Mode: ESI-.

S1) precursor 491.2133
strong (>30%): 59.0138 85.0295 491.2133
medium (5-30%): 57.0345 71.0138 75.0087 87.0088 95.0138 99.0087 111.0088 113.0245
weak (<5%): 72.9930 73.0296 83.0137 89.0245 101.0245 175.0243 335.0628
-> Ion formula C22H35O12-; adduct and structure open. (p = 1.00). CE 27.5.
Assigned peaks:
- 491.2133: C22H35O12- (precursor)
- 113.0245: C5H5O3-
- 111.0088: C5H3O3-
- 101.0245: C4H5O3-
- 99.0087: C4H3O3-
- 95.0138: C5H3O2-
- 87.0088: C3H3O3-
- 85.0295: C4H5O2-
- 75.0087: C2H3O3-
- 73.0296: C3H5O2-
- 72.9930: C2HO3-
- 71.0138: C3H3O2-
- 59.0138: C2H3O2-
- 57.0345: C3H5O-

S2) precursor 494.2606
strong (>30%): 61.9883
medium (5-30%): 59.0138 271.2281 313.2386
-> Level 4: C22H40NO11-. CE 27.5.
Assigned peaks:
- 313.2386: C18H33O4-
- 271.2281: C16H31O3-
- 59.0138: C2H3O2-

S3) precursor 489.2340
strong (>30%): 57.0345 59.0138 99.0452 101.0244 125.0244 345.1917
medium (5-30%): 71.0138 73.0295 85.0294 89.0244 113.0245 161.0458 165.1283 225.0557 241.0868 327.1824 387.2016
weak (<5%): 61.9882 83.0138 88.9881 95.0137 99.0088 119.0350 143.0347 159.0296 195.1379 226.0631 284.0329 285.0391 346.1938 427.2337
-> Ion formula C23H37O11-; adduct and structure open. (p = 1.00). CE 27.5.
Assigned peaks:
- 345.1917: C17H29O7-
- 327.1824: C17H27O6-
- 241.0868: C15H13O3-
- 225.0557: C14H9O3-
- 165.1283: C11H17O-
- 161.0458: C6H9O5-
- 143.0347: C6H7O4-
- 125.0244: C6H5O3-
- 113.0245: C5H5O3-
- 101.0244: C4H5O3-
- 99.0452: C5H7O2-
- 99.0088: C4H3O3-
- 89.0244: C3H5O3-
- 85.0294: C4H5O2-
- 73.0295: C3H5O2-
- 71.0138: C3H3O2-
- 59.0138: C2H3O2-
- 57.0345: C3H5O-

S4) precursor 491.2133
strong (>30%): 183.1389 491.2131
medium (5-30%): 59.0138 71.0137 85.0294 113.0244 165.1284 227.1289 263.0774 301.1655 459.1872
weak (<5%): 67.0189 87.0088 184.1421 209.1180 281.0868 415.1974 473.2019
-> Ion formula C22H35O12-; adduct and structure open. (p = 1.00). CE 27.5.
Assigned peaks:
- 491.2131: C22H35O12- (precursor)
- 459.1872: C21H31O11-
- 301.1655: C15H25O6-
- 263.0774: C10H15O8-
- 227.1289: C12H19O4-
- 183.1389: C11H19O2-
- 165.1284: C11H17O-
- 113.0244: C5H5O3-
- 85.0294: C4H5O2-
- 71.0137: C3H3O2-
- 59.0138: C2H3O2-

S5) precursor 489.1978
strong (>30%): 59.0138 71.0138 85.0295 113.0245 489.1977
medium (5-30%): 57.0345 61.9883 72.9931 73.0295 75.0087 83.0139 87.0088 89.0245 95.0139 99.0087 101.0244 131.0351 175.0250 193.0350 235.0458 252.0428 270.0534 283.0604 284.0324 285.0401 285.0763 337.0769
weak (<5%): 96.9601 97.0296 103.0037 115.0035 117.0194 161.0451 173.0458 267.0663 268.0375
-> C22H33O12-; most likely C22H34O12 as [M-H]-. No structure assigned. (p = 0.98). CE 27.5.
Assigned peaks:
- 489.1977: C22H33O12- (precursor)
- 267.0663: C16H11O4-
- 235.0458: C8H11O8-
- 193.0350: C6H9O7-
- 175.0250: C6H7O6-
- 173.0458: C7H9O5-
- 161.0451: C6H9O5-
- 131.0351: C5H7O4-
- 113.0245: C5H5O3-
- 101.0244: C4H5O3-
- 99.0087: C4H3O3-
- 97.0296: C5H5O2-
- 95.0139: C5H3O2-
- 89.0245: C3H5O3-
- 87.0088: C3H3O3-
- 85.0295: C4H5O2-
- 83.0139: C4H3O2-
- 75.0087: C2H3O3-
- 73.0295: C3H5O2-
- 72.9931: C2HO3-
- 71.0138: C3H3O2-
- 59.0138: C2H3O2-
- 57.0345: C3H5O-

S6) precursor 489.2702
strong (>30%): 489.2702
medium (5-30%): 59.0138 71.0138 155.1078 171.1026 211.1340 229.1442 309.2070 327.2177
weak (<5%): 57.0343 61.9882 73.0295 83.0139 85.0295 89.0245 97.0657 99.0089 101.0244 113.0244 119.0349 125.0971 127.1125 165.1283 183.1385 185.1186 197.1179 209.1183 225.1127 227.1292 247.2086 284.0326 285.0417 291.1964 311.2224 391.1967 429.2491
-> Ion formula C24H41O10-; adduct and structure open. Likely class: Fatty Acyls. (p = 0.99). CE 27.5.
Assigned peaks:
- 489.2702: C24H41O10- (precursor)
- 429.2491: C22H37O8-
- 391.1967: C18H31O9-
- 327.2177: C18H31O5-
- 311.2224: C18H31O4-
- 309.2070: C18H29O4-
- 291.1964: C18H27O3-
- 229.1442: C12H21O4-
- 225.1127: C12H17O4-
- 211.1340: C12H19O3-
- 209.1183: C12H17O3-
- 197.1179: C11H17O3-
- 185.1186: C10H17O3-
- 183.1385: C11H19O2-
- 171.1026: C9H15O3-
- 165.1283: C11H17O-
- 155.1078: C9H15O2-
- 127.1125: C8H15O-
- 125.0971: C8H13O-
- 113.0244: C5H5O3-
- 101.0244: C4H5O3-
- 99.0089: C4H3O3-
- 97.0657: C6H9O-
- 89.0245: C3H5O3-
- 85.0295: C4H5O2-
- 83.0139: C4H3O2-
- 73.0295: C3H5O2-
- 71.0138: C3H3O2-
- 59.0138: C2H3O2-

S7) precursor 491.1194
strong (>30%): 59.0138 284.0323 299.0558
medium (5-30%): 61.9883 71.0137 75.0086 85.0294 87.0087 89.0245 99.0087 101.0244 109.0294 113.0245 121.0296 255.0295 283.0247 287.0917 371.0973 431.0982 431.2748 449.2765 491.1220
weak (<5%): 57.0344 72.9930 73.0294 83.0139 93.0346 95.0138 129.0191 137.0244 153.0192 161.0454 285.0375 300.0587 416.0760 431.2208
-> Ion formula C23H23O12-; adduct and structure open. (p = 0.94). CE 27.5.
Assigned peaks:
- 491.1220: C23H23O12- (precursor)
- 431.0982: C21H19O10-
- 299.0558: C16H11O6-
- 284.0323: C15H8O6-•
- 137.0244: C7H5O3-
- 121.0296: C7H5O2-
- 113.0245: C5H5O3-
- 109.0294: C6H5O2-
- 101.0244: C4H5O3-
- 99.0087: C4H3O3-
- 89.0245: C3H5O3-
- 87.0087: C3H3O3-
- 85.0294: C4H5O2-
- 75.0086: C2H3O3-
- 71.0137: C3H3O2-
- 59.0138: C2H3O2-
- 57.0344: C3H5O-

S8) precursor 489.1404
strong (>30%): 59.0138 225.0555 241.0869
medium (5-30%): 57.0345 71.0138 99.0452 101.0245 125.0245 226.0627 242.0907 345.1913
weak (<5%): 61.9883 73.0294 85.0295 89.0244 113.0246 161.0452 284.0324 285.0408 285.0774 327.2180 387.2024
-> C24H25O11-; most likely C24H26O11 as [M-H]-. No structure assigned. (p = 0.97). CE 27.5.
Assigned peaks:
- 241.0869: C15H13O3-
- 225.0555: C14H9O3-
- 125.0245: C6H5O3-
- 113.0246: C5H5O3-
- 101.0245: C4H5O3-
- 99.0452: C5H7O2-
- 89.0244: C3H5O3-
- 85.0295: C4H5O2-
- 71.0138: C3H3O2-
- 59.0138: C2H3O2-
- 57.0345: C3H5O-

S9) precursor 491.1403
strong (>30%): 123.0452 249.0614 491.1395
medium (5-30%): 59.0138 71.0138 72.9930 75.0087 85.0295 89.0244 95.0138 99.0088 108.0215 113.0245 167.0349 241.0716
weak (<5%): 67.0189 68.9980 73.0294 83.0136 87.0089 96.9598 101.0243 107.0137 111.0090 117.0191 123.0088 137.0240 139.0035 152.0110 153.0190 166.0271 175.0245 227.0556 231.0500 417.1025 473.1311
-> Ion formula C20H27O14-; adduct and structure open. (p = 1.00). CE 27.5.
Assigned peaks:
- 491.1395: C20H27O14- (precursor)
- 473.1311: C20H25O13-
- 249.0614: C9H13O8-
- 241.0716: C11H13O6-
- 227.0556: C10H11O6-
- 175.0245: C6H7O6-
- 167.0349: C8H7O4-
- 153.0190: C7H5O4-
- 137.0240: C7H5O3-
- 123.0452: C7H7O2-
- 117.0191: C4H5O4-
- 113.0245: C5H5O3-
- 111.0090: C5H3O3-
- 108.0215: C6H4O2-•
- 101.0243: C4H5O3-
- 99.0088: C4H3O3-
- 95.0138: C5H3O2-
- 89.0244: C3H5O3-
- 87.0089: C3H3O3-
- 85.0295: C4H5O2-
- 83.0136: C4H3O2-
- 75.0087: C2H3O3-
- 73.0294: C3H5O2-
- 72.9930: C2HO3-
- 71.0138: C3H3O2-
- 68.9980: C3HO2-
- 67.0189: C4H3O-
- 59.0138: C2H3O2-

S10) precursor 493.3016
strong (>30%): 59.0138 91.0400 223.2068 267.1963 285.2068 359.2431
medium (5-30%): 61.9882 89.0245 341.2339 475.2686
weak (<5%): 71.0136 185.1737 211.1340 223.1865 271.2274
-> Ion formula C24H45O10-; adduct and structure open. (p = 0.98). CE 27.5.
Assigned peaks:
- 341.2339: C19H33O5-
- 285.2068: C16H29O4-
- 271.2274: C16H31O3-
- 267.1963: C16H27O3-
- 223.2068: C15H27O-
- 211.1340: C12H19O3-
- 91.0400: C3H7O3-
- 89.0245: C3H5O3-
- 59.0138: C2H3O2-

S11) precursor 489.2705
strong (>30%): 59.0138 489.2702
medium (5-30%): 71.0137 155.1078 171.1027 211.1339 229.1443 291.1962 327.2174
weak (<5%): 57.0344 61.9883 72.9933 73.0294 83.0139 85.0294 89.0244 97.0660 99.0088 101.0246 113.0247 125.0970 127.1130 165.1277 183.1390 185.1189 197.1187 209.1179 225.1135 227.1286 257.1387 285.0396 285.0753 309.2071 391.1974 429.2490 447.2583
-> C24H41O10-; most likely C24H42O10 as [M-H]-. No structure assigned. (p = 0.99). CE 27.5.
Assigned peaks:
- 489.2702: C24H41O10- (precursor)
- 429.2490: C22H37O8-
- 391.1974: C18H31O9-
- 327.2174: C18H31O5-
- 309.2071: C18H29O4-
- 291.1962: C18H27O3-
- 229.1443: C12H21O4-
- 211.1339: C12H19O3-
- 209.1179: C12H17O3-
- 171.1027: C9H15O3-
- 155.1078: C9H15O2-
- 113.0247: C5H5O3-
- 101.0246: C4H5O3-
- 89.0244: C3H5O3-
- 85.0294: C4H5O2-
- 73.0294: C3H5O2-
- 71.0137: C3H3O2-
- 59.0138: C2H3O2-
Possible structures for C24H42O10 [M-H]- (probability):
- CCC=CCC(O)C(C=CC(O)CCCCCCCC(=O)O)OC1OC(CO)C(O)C(O)C1O (in silico): 13%
- none of these: 87%

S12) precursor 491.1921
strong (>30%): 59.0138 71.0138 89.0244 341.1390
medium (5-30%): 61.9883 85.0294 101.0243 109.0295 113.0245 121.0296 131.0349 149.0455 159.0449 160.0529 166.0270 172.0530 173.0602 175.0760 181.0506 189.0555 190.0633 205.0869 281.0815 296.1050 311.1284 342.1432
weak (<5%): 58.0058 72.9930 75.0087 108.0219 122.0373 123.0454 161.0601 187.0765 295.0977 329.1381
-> C25H31O10-; most likely C25H32O10 as [M-H]-. No structure assigned. (p = 0.99). CE 27.5.
Assigned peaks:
- 341.1390: C20H21O5-
- 311.1284: C19H19O4-
- 296.1050: C18H16O4-•
- 281.0815: C17H13O4-
- 205.0869: C12H13O3-
- 190.0633: C11H10O3-•
- 189.0555: C11H9O3-
- 187.0765: C12H11O2-
- 181.0506: C9H9O4-
- 175.0760: C11H11O2-
- 173.0602: C11H9O2-
- 172.0530: C11H8O2-•
- 161.0601: C10H9O2-
- 160.0529: C10H8O2-•
- 159.0449: C10H7O2-
- 149.0455: C5H9O5-
- 131.0349: C5H7O4-
- 123.0454: C7H7O2-
- 121.0296: C7H5O2-
- 113.0245: C5H5O3-
- 109.0295: C6H5O2-
- 101.0243: C4H5O3-
- 89.0244: C3H5O3-
- 85.0294: C4H5O2-
- 71.0138: C3H3O2-
- 59.0138: C2H3O2-

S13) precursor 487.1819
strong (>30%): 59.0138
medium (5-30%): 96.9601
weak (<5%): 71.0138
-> Ion formula C22H31O12-; adduct and structure open. (p = 0.98). CE 27.5.
Assigned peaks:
- 59.0138: C2H3O2-

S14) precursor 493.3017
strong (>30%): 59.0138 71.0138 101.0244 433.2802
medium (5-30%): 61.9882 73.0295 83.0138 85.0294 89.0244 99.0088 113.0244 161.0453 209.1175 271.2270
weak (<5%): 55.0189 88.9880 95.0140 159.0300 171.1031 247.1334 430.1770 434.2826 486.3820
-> Ion formula C24H45O10-; adduct and structure open. Likely class: Fatty Acyls. (p = 0.98). CE 27.5.
Assigned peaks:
- 433.2802: C22H41O8-
- 171.1031: C9H15O3-
- 161.0453: C6H9O5-
- 113.0244: C5H5O3-
- 101.0244: C4H5O3-
- 99.0088: C4H3O3-
- 89.0244: C3H5O3-
- 85.0294: C4H5O2-
- 83.0138: C4H3O2-
- 73.0295: C3H5O2-
- 71.0138: C3H3O2-
- 59.0138: C2H3O2-

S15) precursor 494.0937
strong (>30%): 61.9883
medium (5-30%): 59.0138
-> Precursor ion composition C21H20NO13-; no structure assigned. CE 27.5.
Assigned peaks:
- 59.0138: C2H3O2-

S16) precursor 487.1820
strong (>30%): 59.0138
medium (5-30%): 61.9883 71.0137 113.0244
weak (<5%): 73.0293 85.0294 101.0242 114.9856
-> Ion formula C22H31O12-; adduct and structure open. (p = 0.98). CE 27.5.
Assigned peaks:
- 113.0244: C5H5O3-
- 101.0242: C4H5O3-
- 85.0294: C4H5O2-
- 71.0137: C3H3O2-
- 59.0138: C2H3O2-

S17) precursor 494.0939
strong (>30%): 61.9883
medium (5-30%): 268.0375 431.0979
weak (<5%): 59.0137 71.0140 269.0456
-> Formula only (level 4): ion C21H20NO13-; adduct uncertain. CE 27.5.
Assigned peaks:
- 268.0375: C15H8O5-•

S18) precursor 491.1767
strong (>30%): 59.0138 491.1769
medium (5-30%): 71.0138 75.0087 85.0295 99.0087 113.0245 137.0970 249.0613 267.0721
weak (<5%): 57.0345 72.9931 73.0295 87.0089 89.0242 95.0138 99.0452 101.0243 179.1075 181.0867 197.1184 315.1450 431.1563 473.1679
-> C21H31O13-; most likely C21H32O13 as [M-H]-. No structure assigned. (p = 0.99). CE 27.5.
Assigned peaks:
- 491.1769: C21H31O13- (precursor)
- 267.0721: C9H15O9-
- 249.0613: C9H13O8-
- 137.0970: C9H13O-
- 113.0245: C5H5O3-
- 99.0087: C4H3O3-
- 87.0089: C3H3O3-
- 85.0295: C4H5O2-
- 75.0087: C2H3O3-
- 71.0138: C3H3O2-
- 59.0138: C2H3O2-

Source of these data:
Species named by the depositors: Robinia pseudoacacia
MS platform: Q Exactive
Project: Reference metabolome of Robinia pseudoacacia, several tissues, redundant spectra removed
